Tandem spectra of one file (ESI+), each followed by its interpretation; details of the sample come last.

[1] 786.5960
121.1024	35
184.0739	999
185.0742	77
267.2668	68	C18H35O+
341.3046	49	C21H41O3+
603.5389	106
604.5287	57	C38H70NO4+
605.5493	394	C39H73O4+
606.5483	86
786.5981	280	C44H85NO8P+ precursor
ID: Ion formula C44H85NO8P+; adduct and structure open. Class: Glycerophospholipids. (p = 0.98). Retention 388 s.

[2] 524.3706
125.0004	57	C2H6O4P+
184.0727	999	C5H15NO4P+
185.0745	43
341.3028	160	C21H41O3+
522.3533	45
524.3694	538	C26H55NO7P+ precursor
ID: Ion formula C26H55NO7P+; adduct and structure open. Class: Glycerophospholipids. (p = 1.00). Retention 319 s.

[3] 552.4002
104.1057	189	C5H14NO+
155.0101	107	C3H8O5P+
184.0743	999
258.1118	94
369.3358	306	C23H45O3+
370.3452	189	C26H44N+
382.3331	104	C23H44NO3+
449.2981	107
536.3279	153
552.4047	794	C28H59NO7P+ precursor
ID: Lipid: LPC 20:0 (C28H58NO7P, [M+H]+). The spectrum gives chain length, not branching or attachment site. Retention 399 s.

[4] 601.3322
104.1063	60
155.0115	101
267.2654	42
335.0778	65
341.3046	999	C21H41O3+
342.3062	213
546.3475	41
565.3202	37
583.3262	148	C27H52O11P+ (H2O lost)
584.3289	63
ID: [M+H]+ of LPI 18:0, C27H53O12P. (p = 0.91). Retention 326 s.

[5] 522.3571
173.0173	200
184.0733	544	C5H15NO4P+
185.0790	249
339.2906	288
371.8543	134
445.7542	124
451.4908	134
506.2905	203
508.0300	144
522.3524	999	C26H53NO7P+ precursor
ID: [M+H]+ of LPC 18:1, C26H52NO7P (rule-based lipid annotation). The chain is known only by its carbons and double bonds. Retention 304 s.

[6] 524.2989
104.1063	38
125.0003	77	C2H6O4P+
184.0733	999	C5H15NO4P+
185.0773	74
339.2894	210	C21H39O3+
340.2868	49
522.3562	433
ID: [M+H]+ of LPS 18:1, C24H46NO9P. (p = 0.94). Retention 272 s.

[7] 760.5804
166.0618	31
184.0412	33
184.0726	999	C5H15NO4P+
185.0736	51
552.8542	28
672.0920	26
679.8768	26
706.4222	32
758.5620	27
760.5838	311	C42H83NO8P+ precursor
ID: phosphatidylcholine; PC 34:1; C42H82NO8P; [M+H]+. Sum composition; the individual chains are not resolved. Retention 352 s.

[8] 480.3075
97.1018	25
265.2537	25
308.2968	67
339.2885	999	C21H39O3+
340.2927	217
341.2941	38
480.3094	101	C23H47NO7P+ precursor
ID: Level 3: LPE 18:1 | C23H46NO7P | [M+H]+. Retention 270 s.

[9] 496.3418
184.0716	189	C5H15NO4P+
218.9560	121
320.2283	121
355.3180	592	C22H43O3+
356.3413	125
384.8722	141
408.7789	141
451.0424	149
461.2291	133
496.3415	999	C24H51NO7P+ precursor
ID: The ion is best explained as C24H51NO7P+. Retention 355 s.

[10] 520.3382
86.0961	17
104.1064	137	C5H14NO+
105.1116	10
124.9998	39	C2H6O4P+
184.0731	507	C5H15NO4P+
185.0757	42
337.2738	37	C21H37O3+
502.3263	38	C26H49NO6P+ (H2O lost)
520.3384	999	C26H51NO7P+ precursor
ID: Level 3: LPC 18:2 | C26H50NO7P | [M+H]+. Retention 250 s.

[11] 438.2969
155.0104	36	C3H8O5P+
198.0519	37	C5H13NO5P+
266.2847	512	C18H36N+
267.2846	112
284.2953	118	C18H38NO+
364.2588	50	C18H39NO4P+ (C3H6O2 lost)
397.2686	44
420.2871	87	C21H43NO5P+ (H2O lost)
422.2919	56
438.2976	999	C21H45NO6P+ precursor
ID: C21H44NO6P, [M+H]+: LPE O-16:1 or an isomer (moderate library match). Double-bond position and branching are not determined. Class: ether lysophosphatidylethanolamine. Retention 278 s.

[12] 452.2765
83.0868	74
121.1013	77	C9H13+
216.0634	92
280.2661	86
311.1467	74
311.2588	999	C19H35O3+
312.2588	173
434.2685	173	C21H41NO6P+ (H2O lost)
450.2837	64
452.2799	866	C21H43NO7P+ precursor
ID: [M+H]+ of LPE 16:1, C21H42NO7P (rule-based lipid annotation). The chain is known only by its carbons and double bonds. Retention 230 s.

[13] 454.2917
81.0705	61	C6H9+
95.0865	55	C7H11+
135.1132	50
239.2326	47
257.2440	58
282.2765	72	C18H36NO+
313.2255	48
313.2719	999	C19H37O3+
314.2746	134
454.2934	145	C21H45NO7P+ precursor
ID: Lipid: LPE 16:0 (C21H44NO7P, [M+H]+). Branching and the place of the chain on the backbone are not determined. Retention 257 s.

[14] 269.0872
136.0608	662	C4H10NO4+
137.0454	999	C5H5N4O+ (piece *n1cnc2c(=O)nc[nH]c21)
138.0494	52
ID: Best structure, with high confidence: Inosine, O=c1nc[nH]c2c1ncn2C1OC(CO)C(O)C1O (C10H12N4O5, [M+H]+). Class: Purine nucleosides. (p = 0.91). Retention 55 s.
Possible structures for C10H12N4O5 [M+H]+ (probability): Inosine, O=c1nc[nH]c2c1ncn2C1OC(CO)C(O)C1O (91%) | not listed (9%)

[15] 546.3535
86.0973	73	C5H12N+
104.1062	125	C5H14NO+
124.9965	44
184.0725	724	C5H15NO4P+
258.1162	68
339.2888	160	C21H39O3+
340.2999	46
363.2926	74	C26H37N+•
544.3350	314
546.3535	999	C28H53NO7P+ precursor
ID: lysophosphatidylcholine; LPC 20:3; C28H52NO7P; [M+H]+. Double-bond position and branching are not determined. Retention 273 s.

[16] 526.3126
88.0387	113	C3H6NO2+
106.0494	299	C3H8NO3+
184.0739	194
341.3044	999	C21H41O3+
342.3062	263
354.2975	139	C21H40NO3+
421.2696	198	C21H42O6P+
508.3028	256	C24H47NO8P+ (H2O lost)
524.3680	322
526.3129	619	C24H49NO9P+ precursor
ID: [M+H]+ of LPS 18:0, C24H48NO9P. (p = 0.95). Retention 354 s.

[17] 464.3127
155.0090	24	C3H8O5P+
292.2989	209	C20H38N+
293.3014	52
310.3107	80	C20H40NO+
311.3117	19
390.2772	35	C20H41NO4P+ (C3H6O2 lost)
423.2892	30
446.2997	59	C23H45NO5P+ (H2O lost)
448.3177	17
464.3123	999	C23H47NO6P+ precursor
ID: [M+H]+ of C23H46NO6P. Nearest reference: LPE O-18:2; the fit is partial. (ether lysophosphatidylethanolamine). Retention 293 s.

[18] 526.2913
79.0543	33
91.0530	22
119.0847	33
131.0837	26
133.0998	21
354.2778	22
385.2732	999	C25H37O3+
386.2763	219
524.2722	81
526.2902	236	C27H45NO7P+ precursor
ID: Level 3: LPE 22:6 | C27H44NO7P | [M+H]+. The chain is known only by its carbons and double bonds. Retention 243 s.

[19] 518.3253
104.1078	194	C5H14NO+
184.0733	921	C5H15NO4P+
291.8621	98
440.8182	101
449.2493	345
497.2826	138
501.3106	96
507.4967	121
516.3068	161
518.3204	999	C26H49NO7P+ precursor
ID: Level 3: LPC 18:3 | C26H48NO7P | [M+H]+. The chain is known only by its carbons and double bonds. Retention 229 s.

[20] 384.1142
136.0666	89
162.0775	214	C7H8N5+
188.0540	53	C7H10NO5+
192.0523	99
206.0690	111	C10H10N2O3+•
220.0170	60
252.0711	999
308.1906	59
352.0455	74
384.1161	418	C14H18N5O8+ precursor
ID: C14H17N5O8, [M+H]+: S-N6-succinyladenosine or an isomer (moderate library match). O=C(O)CC(Nc1ncnc2c1ncn2C1OC(CO)C(O)C1O)C(=O)O. Compound class: Purine nucleosides. Retention 101 s.

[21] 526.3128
88.0389	98	C3H6NO2+
106.0500	90	C3H8NO3+
184.0726	758	C5H15NO4P+
341.3040	999	C21H41O3+
342.3093	227
354.2995	121	C21H40NO3+
421.2709	155	C21H42O6P+
508.3068	135
524.3692	498
526.3136	283	C24H49NO9P+ precursor
ID: [M+H]+ of LPS 18:0, C24H48NO9P. (p = 0.93). Retention 324 s.

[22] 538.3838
104.1070	404	C5H14NO+
184.0726	694	C5H15NO4P+
274.0405	84
350.9844	75
373.7980	71
377.1288	77
498.9879	108
520.3729	75	C27H55NO6P+ (H2O lost)
535.3608	75
538.3825	999	C27H57NO7P+ precursor
ID: Lipid: LPC 19:0 (C27H56NO7P, [M+H]+). Retention 360 s.

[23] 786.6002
86.0965	33
124.9998	36
184.0731	999	C5H15NO4P+
185.0757	89
603.5213	28
605.5522	202
606.5642	69
783.5645	33
784.5665	29
786.5983	270	C44H85NO8P+ precursor
ID: Lipid: PC 36:2 (C44H84NO8P, [M+H]+). Sum composition; the individual chains are not resolved. Retention 421 s.

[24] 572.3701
104.1060	219	C5H14NO+
124.9993	102	C2H6O4P+
155.0076	77
184.0726	999	C5H15NO4P+
313.2718	101	C19H37O3+
389.3051	115	C25H41O3+
390.3108	75	C21H45NO3P+
554.3841	74
556.2888	87
572.3718	943	C30H55NO7P+ precursor
ID: LPC 22:4, C30H54NO7P, [M+H]+; lysophosphatidylcholine by its class-specific fragments. The chain is known only by its carbons and double bonds. Retention 293 s.

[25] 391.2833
95.0872	140
145.0981	146
159.1163	213	C12H15+
209.1342	127
337.2545	224
353.2540	281
355.2614	999	C24H35O2+ (2 H2O lost)
356.2618	238
373.2740	708	C24H37O3+ (H2O lost)
374.2749	205
ID: Ion formula C24H39O4+; adduct and structure open. Class: Steroids and steroid derivatives. (p = 1.00). Retention 175 s.

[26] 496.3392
124.9991	58	C2H6O4P+
184.0727	999	C5H15NO4P+
185.0753	52
496.3389	662	C24H51NO7P+ precursor
ID: Ion formula C24H51NO7P+; adduct and structure open. Class: Glycerophospholipids. (p = 0.99). Retention 257 s.

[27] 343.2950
163.0738	36
183.1766	43
237.7974	31
240.2324	999	C15H30NO+
241.2331	133
242.2389	59
268.0046	35
315.1471	39
325.1773	29
343.2949	197	C19H39N2O3+ precursor
ID: Ion formula C19H39N2O3+; adduct and structure open. Class: Carboxylic acids and derivatives. (p = 0.94). Retention 185 s.

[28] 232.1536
85.0285	200	C4H5O2+
86.0315	7
144.1003	6
173.0800	83	C8H13O4+ (C3H9N lost)
232.1538	999	C11H22NO4+ precursor
ID: Ion formula C11H22NO4+; adduct and structure open. Class: Fatty Acyls. (p = 1.00). Retention 102 s.

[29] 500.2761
105.0697	63	C8H9+
113.0624	60
129.0537	99	C6H9O3+
131.0867	60
171.1199	110
300.9563	60
359.2582	999	C23H35O3+
360.2632	234
456.9045	60
500.2726	212	C25H43NO7P+ precursor
ID: Level 3: LPE 20:5 | C25H42NO7P | [M+H]+. The chain is known only by its carbons and double bonds. Retention 222 s.

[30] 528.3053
135.1101	161
258.9936	175
341.3100	170
387.2858	635	C25H39O3+
388.2888	246
449.1985	473
457.7364	166
492.2446	256
526.2924	568
528.3069	999	C27H47NO7P+ precursor
ID: [M+H]+ of LPE 22:5, C27H46NO7P (rule-based lipid annotation). Double-bond position and branching are not determined. Retention 263 s.

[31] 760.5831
124.9977	45
138.9041	24
184.0732	999	C5H15NO4P+
185.0753	62
186.0716	21
757.5591	31
758.5699	35
758.6332	27
760.5839	680	C42H83NO8P+ precursor
ID: Level 3: PC 34:1 | C42H82NO8P | [M+H]+. Sum composition; the individual chains are not resolved. Retention 388 s.

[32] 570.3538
104.1054	328
155.0105	150	C3H8O5P+
173.0219	139
184.0720	829	C5H15NO4P+
261.0405	101
313.2738	999	C19H37O3+
314.2670	114	C18H36NO3+
387.2905	98	C25H39O3+
555.2916	297
570.3577	471	C30H53NO7P+ precursor
ID: Lipid: LPC 22:5 (C30H52NO7P, [M+H]+). Retention 266 s.

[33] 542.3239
86.0962	103	C5H12N+
104.1074	121	C5H14NO+
184.0718	819	C5H15NO4P+
314.2532	79
399.2681	187
410.0705	80
498.4773	105
498.9964	86
528.4941	77
542.3231	999	C28H49NO7P+ precursor
ID: Level 3: LPC 20:5 | C28H48NO7P | [M+H]+. Retention 230 s.

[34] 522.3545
86.0965	34
104.1059	43	C5H14NO+
184.0725	999	C5H15NO4P+
185.0792	44	C9H13O4+
339.2885	111	C21H39O3+
340.2878	25
460.2495	53
519.3241	121
520.3264	23
522.3546	729	C26H53NO7P+ precursor
ID: LPC 18:1, C26H52NO7P, [M+H]+; lysophosphatidylcholine by its class-specific fragments. Retention 272 s.

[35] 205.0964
118.0654	77	C8H8N+ (C3H5NO2 lost)
132.0817	27	C9H10N+ (C2H3NO2 lost)
144.0812	66	C10H10N+ (CH3NO2 lost)
146.0598	237	C9H8NO+ (C2H5NO lost)
147.0629	36
159.0906	64	C10H11N2+ (CH2O2 lost)
170.0609	30	C11H8NO+ (H2O + NH3 lost)
188.0697	999	C11H10NO2+ (NH3 lost)
189.0751	87
205.0970	307	C11H13N2O2+ precursor
ID: Level 2: Tryptophan | C11H12N2O2 | [M+H]+ | NC(Cc1c[nH]c2ccccc12)C(=O)O Could also be O=C(O)CNCc1c[nH]c2ccccc12. (Indoles and derivatives). Retention 106 s.

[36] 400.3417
85.0290	185	C4H5O2+
101.0951	22	C6H13O+
141.0683	15
144.1033	22
239.2398	36
257.2530	18
299.1660	27
341.2694	45	C20H37O4+ (C3H9N lost)
398.7472	15
400.3428	999	C23H46NO4+ precursor
ID: Ion formula C23H46NO4+; adduct and structure open. Class: Fatty Acyls. (p = 1.00). Retention 294 s.

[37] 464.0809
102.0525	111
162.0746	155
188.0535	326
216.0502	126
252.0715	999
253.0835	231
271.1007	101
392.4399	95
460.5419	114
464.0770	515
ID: Best structure, with high confidence: N(6)-(1,2-dicarboxyethyl)-AMP, O=C(O)CC(Nc1ncnc2c1ncn2C1OC(COP(=O)(O)O)C(O)C1O)C(=O)O (C14H18N5O11P, [M+H]+). (p = 0.98). Retention 97 s.
Possible structures for C14H18N5O11P [M+H]+ (probability): N(6)-(1,2-dicarboxyethyl)-AMP, O=C(O)CC(Nc1ncnc2c1ncn2C1OC(COP(=O)(O)O)C(O)C1O)C(=O)O (98%) | not listed (2%)

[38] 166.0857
84.9618	48
120.0801	999	C8H10N+ phenylalanine immonium
121.0838	109
131.0485	31
148.9757	26
149.0586	27
166.0861	624	C9H12NO2+ precursor
ID: Best structure, with high confidence: Phenylalanine, NC(Cc1ccccc1)C(=O)O (C9H11NO2, [M+H]+). Class: Carboxylic acids and derivatives. (p = 0.93). Retention 71 s.
Possible structures for C9H11NO2 [M+H]+ (probability): Phenylalanine, NC(Cc1ccccc1)C(=O)O (93%) | not listed (7%)

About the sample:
Organism or sample type: Mus musculus
MS platform: maXis
Preparation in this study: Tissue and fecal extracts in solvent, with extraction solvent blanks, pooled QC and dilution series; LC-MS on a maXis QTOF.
Project: CalTech murine model autism study
